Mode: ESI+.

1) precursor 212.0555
89.0599;17
120.0445;4 "C7H6NO+ (loss of C2H4O4)"
132.0443;2
133.0860;9
150.0546;5 "C8H8NO2+ (loss of CH2O3)"
194.0449;63 "C9H8NO4+ (loss of H2O)"
195.1228;13
212.0556;100 "precursor"
Annotation: C9H10NO5+; most likely C9H9NO5 as [M+H]+. No structure assigned. Estimated probability 0.77. Elutes at 1.9 min.

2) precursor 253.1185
124.0761;10 "C7H10NO+"
151.0872;12 "C8H11N2O+"
161.0714;28 "C9H9N2O+ (loss of C3H8O3)"
193.0978;35 "C10H13N2O2+ (loss of C2H4O2)"
203.0816;63 "C11H11N2O2+ (loss of CH6O2)"
208.0965;25 "C11H14NO3+ (loss of CH3NO)"
235.1083;100 "C12H15N2O3+ (loss of H2O)"
235.1456;15
236.0919;23 "C12H14NO4+ (loss of NH3)"
253.1197;66 "precursor"
Annotation: C12H17N2O4+; most likely C12H16N2O4 as [M+H]+. No structure assigned. Estimated probability 0.94. Elutes at 2.5 min.

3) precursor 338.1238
156.1026;6 "C8H14NO2+"
258.1136;6 "C15H16NO3+ (loss of CH4O4)"
260.0916;16 "C14H14NO4+ (loss of C2H6O3)"
274.1068;18 "C15H16NO4+ (loss of CH2O2 + H2O)"
293.1520;7
302.1021;55 "C16H16NO5+ (loss of 2 H2O)"
320.1126;52 "C16H18NO6+ (loss of H2O)"
321.1100;9
321.1458;7
338.1252;100 "precursor"
Annotation: C16H20NO7+; most likely C16H19NO7 as [M+H]+. No structure assigned. Estimated probability 0.86. Elutes at 2.6 min.

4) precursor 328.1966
89.0599;12 "C4H9O2+"
99.0442;100 "C5H7O2+"
117.0548;14 "C5H9O3+"
133.0861;5 "C6H13O3+"
161.0811;20 "C7H13O4+"
195.1230;8 "C8H19O5+"
205.1072;13
310.1298;5
311.1149;4
311.1731;5
Annotation: C13H30NO8+; most likely C13H26O8 as [M+NH4]+. No structure assigned. Estimated probability 0.98. Elutes at 3.3 min.

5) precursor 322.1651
124.0756;1 "C7H10NO+"
223.0969;2 "C12H15O4+ (loss of C5H9NO)"
230.1539;4 "C15H20NO+ (loss of C2H4O4)"
269.1032;2
276.1238;3 "C15H18NO4+ (loss of C2H6O)"
276.1606;3 "C16H22NO3+ (loss of CH2O2)"
304.1196;2
304.1556;4 "C17H22NO4+ (loss of H2O)"
305.1502;2
322.1656;100 "precursor"
Annotation: C17H24NO5+; most likely C17H23NO5 as [M+H]+. No structure assigned. Estimated probability 0.84. Elutes at 3.4 min.

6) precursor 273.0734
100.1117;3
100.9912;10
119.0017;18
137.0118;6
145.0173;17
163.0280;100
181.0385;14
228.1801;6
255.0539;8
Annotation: No confident match or formula. Elutes at 3.6 min.

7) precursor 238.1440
89.0598;4
103.0752;2
150.0915;28 "C9H12NO+ (loss of C4H8O2)"
164.1072;3 "C10H14NO+ (loss of C3H6O2)"
191.0943;2
192.1017;2
206.1177;58 "C12H16NO2+ (loss of CH4O)"
220.0972;6
220.1325;6
238.1439;100 "precursor"
Annotation: Composition C13H20NO3+; not identified further. Estimated probability 0.99. Elutes at 3.9 min.

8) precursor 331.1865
83.0856;22 "C6H11+"
98.9841;25
100.0396;60 "C4H6NO2+"
182.1179;100 "C10H16NO2+"
199.1439;21 "C10H19N2O2+"
207.1011;19 "C12H15O3+"
281.1499;72 "C14H21N2O4+ (loss of CH6O2)"
296.1203;32
299.1598;31 "C14H23N2O5+ (loss of CH4O)"
313.1767;30 "C15H25N2O5+ (loss of H2O)"
Annotation: C15H27N2O6+; most likely C15H26N2O6 as [M+H]+. No structure assigned. Estimated probability 0.97. Elutes at 4.1 min.

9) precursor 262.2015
85.0650;62 "C5H9O+"
107.0857;11 "C8H11+"
109.0649;10 "C7H9O+"
121.1013;8 "C9H13+"
125.0962;5 "C8H13O+"
139.1118;6 "C9H15O+"
149.0963;14 "C10H13O+"
167.1069;100 "C10H15O2+ (loss of C3H13NO2)"
185.1174;30 "C10H17O3+ (loss of C3H11NO)"
199.1330;6 "C11H19O3+ (loss of C2H9NO)"
Annotation: C13H28NO4+; most likely C13H24O4 as [M+NH4]+. No structure assigned. Estimated probability 0.79. Elutes at 4.2 min.

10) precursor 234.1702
85.0650;62 "C5H9O+"
107.0857;13 "C8H11+"
109.0649;9 "C7H9O+"
121.1013;9 "C9H13+"
149.0963;15 "C10H13O+ (loss of CH11NO3)"
155.0704;11
167.1069;100 "C10H15O2+ (loss of CH9NO2)"
173.0810;14
185.1174;17 "C10H17O3+ (loss of CH7NO)"
217.1074;33
Annotation: C11H24NO4+; most likely C11H20O4 as [M+NH4]+. No structure assigned. Estimated probability 0.99. Elutes at 4.2 min.

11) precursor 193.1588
93.0700;15 "C7H9+"
105.0700;7 "C8H9+ (loss of C5H12O)"
107.0857;21 "C8H11+ (loss of C5H10O)"
119.0493;21
119.0857;23 "C9H11+ (loss of C4H10O)"
120.0526;36
133.1013;42 "C10H13+ (loss of C3H8O)"
135.1170;100 "C10H15+ (loss of C3H6O)"
175.1484;48 "C13H19+ (loss of H2O)"
193.1592;20 "precursor"
Annotation: C13H21O+; most likely C13H20O as [M+H]+. No structure assigned. Estimated probability 0.76. Elutes at 4.2 min.
Candidates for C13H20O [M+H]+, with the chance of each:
- 1-(3-methyl-6-prop-1-en-2-ylcyclohex-2-en-1-yl)propan-2-one, C=C(C)C1CCC(C)=CC1CC(C)=O 0.08
- CC(=O)CCC1=C(C)C=CCC1(C)C 0.08
- something else 0.84

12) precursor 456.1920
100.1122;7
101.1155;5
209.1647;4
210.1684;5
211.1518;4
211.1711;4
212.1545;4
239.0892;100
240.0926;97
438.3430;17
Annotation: No annotation. Elutes at 4.7 min.

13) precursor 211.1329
93.0700;17 "C7H9+"
95.0856;86 "C7H11+"
109.0649;15 "C7H9O+"
133.1013;19 "C10H13+ (loss of C2H6O3)"
135.0805;58 "C9H11O+ (loss of C3H8O2)"
147.1169;33 "C11H15+ (loss of CH2O2 + H2O)"
151.1119;22 "C10H15O+ (loss of C2H4O2)"
175.1120;92 "C12H15O+ (loss of 2 H2O)"
193.1225;100 "C12H17O2+ (loss of H2O)"
211.1329;30 "precursor"
Annotation: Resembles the [M+H]+ spectrum of Methyl jasmonate (CCC=CCC1C(=O)CCC1CC(=O)OC, m/z 225.1485); the precursor differs by -CH2. Likely C12H18O3, observed as [M+H]+. The scaffold is a hypothesis. Elutes at 4.8 min.

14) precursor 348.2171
80.0546;5
89.0598;41
102.0675;5
124.1119;5 "C8H14N+"
133.0862;22
177.1128;6
205.9884;5
313.1289;5
316.1912;38 "C19H26NO3+ (loss of CH4O)"
348.2179;100 "precursor"
Annotation: Composition C20H30NO4+; not identified further. Estimated probability 0.99. Elutes at 4.9 min.

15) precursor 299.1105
80.9480;2
127.0365;4 "C4H8NaO3+"
149.0235;7 "C8H5O3+"
193.0498;15 "C10H9O4+"
195.0629;21 "C8H12NaO4+"
213.0735;34 "C8H14NaO5+ (loss of C4H6O2)"
237.0761;21
263.1280;2
282.1399;2
299.1106;100 "precursor"
Annotation: C12H20NaO7+; most likely C12H20O7 as [M+Na]+. No structure assigned. Estimated probability 0.99. Elutes at 5.1 min.
Candidates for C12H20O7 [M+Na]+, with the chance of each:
- 3R-[3R-(3R-Hydroxybutyryloxy)-butyryloxy)buteric acid, CC(O)CC(=O)OC(C)CC(=O)OC(C)CC(=O)O 0.16
- something else 0.84

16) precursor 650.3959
81.0701;13 "C6H9+"
87.0442;19 "C4H7O2+"
89.0598;100 "C4H9O2+"
99.0806;26 "C6H11O+"
103.0391;59 "C4H7O3+"
133.0860;73 "C6H13O3+"
143.1069;15 "C8H15O2+"
177.1125;17 "C8H17O4+"
187.1330;10 "C10H19O3+"
231.1595;7 "C12H23O4+"
Annotation: C28H60NO15+; most likely C28H56O15 as [M+NH4]+. No structure assigned. Estimated probability 0.96. Elutes at 5.7 min.

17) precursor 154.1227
91.0543;15 "C7H7+ (loss of C2H9NO)"
93.0700;20 "C7H9+ (loss of C2H7NO)"
95.0856;100 "C7H11+ (loss of C2H5NO)"
100.0758;6 "C5H10NO+ (loss of C4H6)"
109.1013;55 "C8H13+ (loss of CH3NO)"
112.1121;10 "C7H14N+ (loss of C2H2O)"
119.0857;26 "C9H11+ (loss of H2O + NH3)"
136.1122;7 "C9H14N+ (loss of H2O)"
137.0962;44 "C9H13O+ (loss of NH3)"
154.1228;100 "precursor"
Annotation: Composition C9H16NO+; not identified further. Estimated probability 1.00. Elutes at 5.9 min.

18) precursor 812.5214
81.0698;4
87.0442;16 "C4H7O2+"
89.0598;100 "C4H9O2+"
99.0806;14 "C6H11O+"
113.0963;4
133.0860;82 "C6H13O3+"
143.1068;6 "C8H15O2+"
177.1124;15 "C8H17O4+"
221.1402;3
239.1480;5
Annotation: C36H78NO18+; most likely C36H74O18 as [M+NH4]+. No structure assigned. Class: Organooxygen compounds. Estimated probability 0.91. Elutes at 6.0 min.
Candidates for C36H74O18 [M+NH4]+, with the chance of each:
- CCC(COCCOCCOCCOCCOCCO)(COCCOCCOCCOCCOCCO)COCCOCCOCCOCCOCCO 0.30
- CCC(COCCOCCOCCOCCO)(COCCOCCOCCOCCO)COCCOCCOCCOCCOCCOCCOCCO (in silico) 0.05
- CCC(CO)(COCCOCCOCCOCCOCCOCCOCCO)COCCOCCOCCOCCOCCOCCOCCOCCO (in silico) 0.04
- something else 0.61

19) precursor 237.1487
93.0698;16 "C7H9+"
95.0491;17 "C6H7O+"
99.0441;17
107.0858;16 "C8H11+"
109.0650;20 "C7H9O+"
133.1012;19 "C10H13+"
159.1171;34 "C12H15+ (loss of C2H6O3)"
177.1274;28 "C12H17O+ (loss of C2H4O2)"
219.1384;39 "C14H19O2+ (loss of H2O)"
237.1481;100 "precursor"
Annotation: Level 3: related to the [M+H-2H2O]+ ion of Dihydroartemisinin, CC1CCC2C(C)C(O)OC3OC4(C)CCC1C32OO4, with -C (-12.0000 Da). Ion formula C14H21O3+. Treat the relationship as a lead only. Elutes at 6.2 min.

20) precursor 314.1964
167.0704;10 "C9H11O3+"
223.1326;10 "C13H19O3+ (loss of C3H9NO2)"
233.1173;8 "C14H17O3+ (loss of C2H11NO2)"
233.1533;7 "C15H21O2+ (loss of CH7NO3)"
251.1283;28 "C14H19O4+ (loss of C2H9NO)"
269.1386;100 "C14H21O5+ (loss of C2H7N)"
279.1255;12
279.1574;13
297.1329;9
297.1689;8
Annotation: C16H28NO5+; most likely C16H24O5 as [M+NH4]+. No structure assigned. Estimated probability 0.92. Elutes at 6.4 min.

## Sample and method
Source given for the study: environmental samples
Acquired on: Q Exactive
Sample: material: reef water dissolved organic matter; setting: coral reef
Title: Moorea2021 Diel PearlJam Recharge
MassIVE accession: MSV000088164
